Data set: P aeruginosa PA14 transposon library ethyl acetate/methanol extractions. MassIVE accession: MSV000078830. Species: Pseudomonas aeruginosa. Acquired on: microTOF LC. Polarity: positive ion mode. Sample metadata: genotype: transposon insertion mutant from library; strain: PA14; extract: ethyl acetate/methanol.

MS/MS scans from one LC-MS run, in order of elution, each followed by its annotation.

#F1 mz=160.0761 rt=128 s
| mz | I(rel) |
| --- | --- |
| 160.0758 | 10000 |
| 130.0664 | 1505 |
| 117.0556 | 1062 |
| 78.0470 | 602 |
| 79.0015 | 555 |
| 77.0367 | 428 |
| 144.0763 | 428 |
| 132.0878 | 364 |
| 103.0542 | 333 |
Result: C10H10NO+; most likely C10H9NO as [M+H]+. No structure assigned.
Peak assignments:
  77.0367 C6H5+
  103.0542 C8H7+
  130.0664 C9H8N+
  160.0758 C10H10NO+ (precursor)
Structure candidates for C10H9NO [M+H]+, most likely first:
  44% quinolin-4-ylmethanol, OCc1ccnc2ccccc12
  8% 5,6-dihydrocyclohepta[c]pyridin-7-one, O=C1C=Cc2cnccc2CC1
  48% none of these

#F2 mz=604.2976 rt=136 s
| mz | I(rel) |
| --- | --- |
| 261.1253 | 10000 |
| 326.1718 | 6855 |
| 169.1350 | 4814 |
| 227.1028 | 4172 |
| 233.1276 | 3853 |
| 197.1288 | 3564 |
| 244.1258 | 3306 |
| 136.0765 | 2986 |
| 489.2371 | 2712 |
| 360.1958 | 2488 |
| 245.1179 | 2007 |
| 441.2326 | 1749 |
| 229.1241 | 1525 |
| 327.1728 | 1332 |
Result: C29H42N5O9+; most likely C29H41N5O9 as [M+H]+. No structure assigned.
Peak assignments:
  136.0765 C8H10NO+
  169.1350 C9H17N2O+
  197.1288 C10H17N2O2+
  227.1028 C10H15N2O4+
  229.1241 C15H17O2+
  233.1276 C13H17N2O2+
  244.1258 C5H18N5O6+
  245.1179 C15H17O3+
  489.2371 C24H33N4O7+
Structure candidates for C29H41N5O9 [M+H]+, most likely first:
  52% beta-casochemotide-1, CC(C)C(NC(=O)C1CCCN1C(=O)C(N)Cc1ccc(O)cc1)C(=O)NC(CCC(=O)O)C(=O)N1CCCC1C(=O)O
  48% none of these

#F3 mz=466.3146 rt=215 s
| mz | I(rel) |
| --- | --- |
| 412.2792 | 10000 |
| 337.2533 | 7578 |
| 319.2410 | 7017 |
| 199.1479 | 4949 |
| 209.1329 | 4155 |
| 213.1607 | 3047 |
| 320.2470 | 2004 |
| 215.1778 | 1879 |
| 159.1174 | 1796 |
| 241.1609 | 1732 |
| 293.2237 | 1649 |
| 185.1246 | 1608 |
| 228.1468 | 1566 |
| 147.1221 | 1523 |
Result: [M+H]+ of C26H43NO6: glycocholic acid, CC(CCC(=O)NCC(=O)O)C1CCC2C3C(O)CC4CC(O)CCC4(C)C3CC(O)C12C, or an isomer much like it.
Peak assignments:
  159.1174 C12H15+
  199.1479 C15H19+
  209.1329 C16H17+
  215.1778 C16H23+
  241.1609 C17H21O+
  319.2410 C24H31+
  337.2533 C24H33O+
Structure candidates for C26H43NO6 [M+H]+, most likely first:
  46% glycocholic acid, CC(CCC(=O)NCC(=O)O)C1CCC2C3C(O)CC4CC(O)CCC4(C)C3CC(O)C12C
  9% CC(CCC(=O)NCC(=O)O)C1CCC2C3(O)CCC4CC(O)CCC4(C)C3CC(O)C12C
  45% none of these

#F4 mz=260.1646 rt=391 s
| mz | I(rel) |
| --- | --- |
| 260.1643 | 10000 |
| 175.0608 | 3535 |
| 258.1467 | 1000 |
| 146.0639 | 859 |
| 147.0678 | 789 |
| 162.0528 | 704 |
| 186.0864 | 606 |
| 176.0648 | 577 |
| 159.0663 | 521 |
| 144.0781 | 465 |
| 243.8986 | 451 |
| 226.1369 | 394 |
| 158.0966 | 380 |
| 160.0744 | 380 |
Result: C16H22NO2+; most likely C16H21NO2 as [M+H]+. No structure assigned. Class: Quinolines and derivatives.
Peak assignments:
  158.0966 C11H12N+
  160.0744 C10H10NO+
  260.1643 C16H22NO2+ (precursor)
Structure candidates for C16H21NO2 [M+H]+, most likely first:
  26% 2-heptyl-3-hydroxy-4(1H)-Quinolone, CCCCCCCc1nc2ccccc2c(O)c1O
  4% 2-heptyl-3-hydroxy-3H-quinolin-4-one, CCCCCCCC1=Nc2ccccc2C(=O)C1O
  70% none of these

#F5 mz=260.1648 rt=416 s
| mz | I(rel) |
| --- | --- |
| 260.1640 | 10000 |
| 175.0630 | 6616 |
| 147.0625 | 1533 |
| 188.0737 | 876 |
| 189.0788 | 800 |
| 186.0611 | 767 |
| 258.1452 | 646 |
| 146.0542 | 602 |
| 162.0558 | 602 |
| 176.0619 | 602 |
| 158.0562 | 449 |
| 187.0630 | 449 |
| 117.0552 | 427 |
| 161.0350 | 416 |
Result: C16H22NO2+; most likely C16H21NO2 as [M+H]+. No structure assigned.
Peak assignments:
  162.0558 C9H8NO2+
  260.1640 C16H22NO2+ (precursor)
Structure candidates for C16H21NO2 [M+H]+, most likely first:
  22% 2-heptyl-3-hydroxy-4(1H)-Quinolone, CCCCCCCc1nc2ccccc2c(O)c1O
  78% none of these
